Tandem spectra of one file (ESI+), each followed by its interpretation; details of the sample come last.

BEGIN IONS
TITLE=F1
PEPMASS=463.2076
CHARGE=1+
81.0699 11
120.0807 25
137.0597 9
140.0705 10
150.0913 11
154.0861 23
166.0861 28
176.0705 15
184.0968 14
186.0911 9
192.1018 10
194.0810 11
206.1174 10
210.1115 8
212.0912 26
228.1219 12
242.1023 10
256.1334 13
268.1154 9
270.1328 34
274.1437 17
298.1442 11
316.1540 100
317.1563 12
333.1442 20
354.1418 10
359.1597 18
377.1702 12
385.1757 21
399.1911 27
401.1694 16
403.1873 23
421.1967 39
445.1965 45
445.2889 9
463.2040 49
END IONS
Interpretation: Tentative composition C23H31N2O8+. Confidence 0.76. Eluted at 229 s.
Peak formulas, by exact mass: m/z 81.0699 C6H9+; m/z 120.0807 C8H10N+; m/z 137.0597 C8H9O2+; m/z 140.0705 C7H10NO2+; m/z 150.0913 C9H12NO+; m/z 154.0861 C8H12NO2+; m/z 166.0861 C9H12NO2+; m/z 176.0705 C10H10NO2+; m/z 184.0968 C9H14NO3+; m/z 186.0911 C12H12NO+; m/z 192.1018 C11H14NO2+; m/z 194.0810 C10H12NO3+; m/z 206.1174 C12H16NO2+; m/z 210.1115 C11H16NO3+; m/z 212.0912 C10H14NO4+; m/z 242.1023 C11H16NO5+; m/z 256.1334 C16H18NO2+; m/z 270.1328 C13H20NO5+; m/z 274.1437 C16H20NO3+; m/z 298.1442 C18H20NO3+; m/z 316.1540 C18H22NO4+; m/z 333.1442 C17H21N2O5+; m/z 359.1597 C19H23N2O5+; m/z 377.1702 C19H25N2O6+ (loss of C4H6O2); m/z 385.1757 C21H25N2O5+ (loss of C2H6O3); m/z 399.1911 C22H27N2O5+ (loss of CH2O2 + H2O); m/z 401.1694 C21H25N2O6+ (loss of C2H6O2); m/z 403.1873 C21H27N2O6+ (loss of C2H4O2); m/z 421.1967 C21H29N2O7+ (loss of C2H2O); m/z 445.1965 C23H29N2O7+ (loss of H2O); m/z 463.2040 C23H31N2O8+ precursor

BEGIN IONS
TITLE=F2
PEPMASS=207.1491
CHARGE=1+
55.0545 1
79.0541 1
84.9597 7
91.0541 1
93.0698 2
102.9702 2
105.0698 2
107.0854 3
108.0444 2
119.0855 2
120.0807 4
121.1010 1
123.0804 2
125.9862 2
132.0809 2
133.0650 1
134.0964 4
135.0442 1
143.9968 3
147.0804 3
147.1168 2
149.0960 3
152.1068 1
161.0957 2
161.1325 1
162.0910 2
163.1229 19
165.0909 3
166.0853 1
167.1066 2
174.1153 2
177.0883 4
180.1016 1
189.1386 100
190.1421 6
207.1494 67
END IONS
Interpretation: Ion C12H19N2O+, likely [M+H]+ of C12H18N2O; structure open. Confidence 0.74. Eluted at 230 s.
Peak formulas, by exact mass: m/z 120.0807 C8H10N+ (loss of C4H9NO); m/z 163.1229 C10H15N2+ (loss of C2H4O); m/z 189.1386 C12H17N2+ (loss of H2O); m/z 207.1494 C12H19N2O+ precursor

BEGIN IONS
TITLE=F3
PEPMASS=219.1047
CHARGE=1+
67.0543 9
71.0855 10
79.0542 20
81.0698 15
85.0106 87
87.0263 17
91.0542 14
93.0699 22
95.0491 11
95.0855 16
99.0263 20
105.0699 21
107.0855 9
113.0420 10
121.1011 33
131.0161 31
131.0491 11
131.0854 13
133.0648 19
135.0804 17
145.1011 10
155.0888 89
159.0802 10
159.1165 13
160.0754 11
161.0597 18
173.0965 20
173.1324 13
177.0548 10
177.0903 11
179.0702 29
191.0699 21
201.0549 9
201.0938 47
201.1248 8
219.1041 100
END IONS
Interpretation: Composition C10H19O3S+; not identified further. Confidence 0.96. Eluted at 232 s.
Peak formulas, by exact mass: m/z 67.0543 C5H7+; m/z 71.0855 C5H11+; m/z 79.0542 C6H7+; m/z 81.0698 C6H9+; m/z 85.0106 C4H5S+; m/z 87.0263 C4H7S+; m/z 91.0542 C7H7+; m/z 93.0699 C7H9+; m/z 95.0491 C6H7O+; m/z 95.0855 C7H11+; m/z 99.0263 C5H7S+; m/z 105.0699 C8H9+; m/z 107.0855 C8H11+; m/z 113.0420 C6H9S+; m/z 121.1011 C9H13+ (loss of CH6O3S); m/z 131.0161 C5H7O2S+ (loss of C5H12O); m/z 131.0854 C10H11+ (loss of H8O3S); m/z 133.0648 C9H9O+ (loss of CH10O2S); m/z 135.0804 C9H11O+ (loss of CH8O2S); m/z 155.0888 C9H15S+ (loss of CH2O2 + H2O); m/z 201.0938 C10H17O2S+ (loss of H2O); m/z 219.1041 C10H19O3S+ precursor

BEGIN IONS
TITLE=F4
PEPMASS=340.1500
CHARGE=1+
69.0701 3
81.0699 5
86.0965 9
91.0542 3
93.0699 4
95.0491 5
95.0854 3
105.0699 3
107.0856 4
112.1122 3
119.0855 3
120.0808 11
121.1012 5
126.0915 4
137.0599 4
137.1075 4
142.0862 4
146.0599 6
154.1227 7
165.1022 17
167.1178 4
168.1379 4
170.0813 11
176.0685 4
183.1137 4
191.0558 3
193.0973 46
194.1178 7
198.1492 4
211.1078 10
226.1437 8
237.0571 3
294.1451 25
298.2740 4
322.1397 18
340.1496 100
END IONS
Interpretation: Composition C15H22N3O6+; not identified further. Confidence 0.92. Eluted at 233 s.
Peak formulas, by exact mass: m/z 69.0701 C5H9+; m/z 81.0699 C6H9+; m/z 86.0965 C5H12N+; m/z 91.0542 C7H7+; m/z 93.0699 C7H9+; m/z 95.0491 C6H7O+; m/z 95.0854 C7H11+; m/z 105.0699 C8H9+; m/z 107.0856 C8H11+; m/z 112.1122 C7H14N+; m/z 119.0855 C9H11+; m/z 120.0808 C8H10N+; m/z 121.1012 C9H13+; m/z 126.0915 C7H12NO+; m/z 137.0599 C8H9O2+; m/z 137.1075 C8H13N2+; m/z 142.0862 C7H12NO2+; m/z 146.0599 C9H8NO+; m/z 154.1227 C9H16NO+; m/z 165.1022 C9H13N2O+; m/z 167.1178 C9H15N2O+; m/z 168.1379 C10H18NO+; m/z 170.0813 C8H12NO3+; m/z 183.1137 C9H15N2O2+; m/z 191.0558 C7H11O6+; m/z 193.0973 C10H13N2O2+; m/z 194.1178 C11H16NO2+; m/z 198.1492 C11H20NO2+; m/z 211.1078 C10H15N2O3+; m/z 226.1437 C12H20NO3+; m/z 294.1451 C14H20N3O4+ (loss of CH2O2); m/z 322.1397 C15H20N3O5+ (loss of H2O); m/z 340.1496 C15H22N3O6+ precursor

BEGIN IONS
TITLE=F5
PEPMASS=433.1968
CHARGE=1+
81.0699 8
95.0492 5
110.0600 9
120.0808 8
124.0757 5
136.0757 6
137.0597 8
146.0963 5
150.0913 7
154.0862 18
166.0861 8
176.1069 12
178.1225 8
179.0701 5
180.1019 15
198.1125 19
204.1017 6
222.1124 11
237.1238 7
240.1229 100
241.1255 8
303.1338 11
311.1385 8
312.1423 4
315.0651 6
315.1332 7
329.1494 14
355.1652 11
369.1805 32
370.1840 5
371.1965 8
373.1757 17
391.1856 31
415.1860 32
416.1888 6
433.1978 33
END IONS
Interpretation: Ion C22H29N2O7+, likely [M+H]+ of C22H28N2O7; structure open. Confidence 0.84. Eluted at 234 s.
Peak formulas, by exact mass: m/z 81.0699 C6H9+; m/z 95.0492 C6H7O+; m/z 110.0600 C6H8NO+; m/z 120.0808 C8H10N+; m/z 124.0757 C7H10NO+; m/z 136.0757 C8H10NO+; m/z 137.0597 C8H9O2+; m/z 146.0963 C10H12N+; m/z 150.0913 C9H12NO+; m/z 154.0862 C8H12NO2+; m/z 166.0861 C9H12NO2+; m/z 176.1069 C11H14NO+; m/z 178.1225 C11H16NO+; m/z 179.0701 C10H11O3+; m/z 180.1019 C10H14NO2+; m/z 198.1125 C10H16NO3+; m/z 204.1017 C12H14NO2+; m/z 222.1124 C12H16NO3+; m/z 237.1238 C12H17N2O3+; m/z 240.1229 C12H18NO4+; m/z 303.1338 C16H19N2O4+; m/z 311.1385 C18H19N2O3+; m/z 315.1332 C17H19N2O4+; m/z 329.1494 C18H21N2O4+; m/z 355.1652 C20H23N2O4+ (loss of C2H6O3); m/z 369.1805 C21H25N2O4+ (loss of CH2O2 + H2O); m/z 371.1965 C21H27N2O4+ (loss of CH2O3); m/z 373.1757 C20H25N2O5+ (loss of C2H4O2); m/z 391.1856 C20H27N2O6+ (loss of C2H2O); m/z 415.1860 C22H27N2O6+ (loss of H2O); m/z 433.1978 C22H29N2O7+ precursor

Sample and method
Organism: Alternaria
Instrument: Q Exactive
Time: 3 weeks
Material: fungal culture extract
Method: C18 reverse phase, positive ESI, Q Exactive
Extract: ethyl acetate
Title: Chemical and Genetic Fungal Diversity
Keywords: LCMS, ALTERNARIA
